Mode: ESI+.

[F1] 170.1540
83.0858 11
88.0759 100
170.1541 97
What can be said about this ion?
Likely formula C10H19NO ([M+H]+, ion C10H20NO+). (p = 0.95). RT 399 s.
Structure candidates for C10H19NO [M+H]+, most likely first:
  N-cyclohexyl-2-methylpropanamide, CC(C)C(=O)NC1CCCCC1, p=0.08
  N-cyclohexylbutanamide, CCCC(=O)NC1CCCCC1, p=0.06
  something else, p=0.86
Peaks:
  83.0858 C6H11+
  88.0759 C4H10NO+
  170.1541 C10H20NO+ precursor

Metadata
Source given for the study: environmental samples
Acquired on: Q Exactive
This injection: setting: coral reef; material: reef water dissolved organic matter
Data set: Moorea2021 Diel PearlJam Recharge
Keywords: Coral reefs, DOM
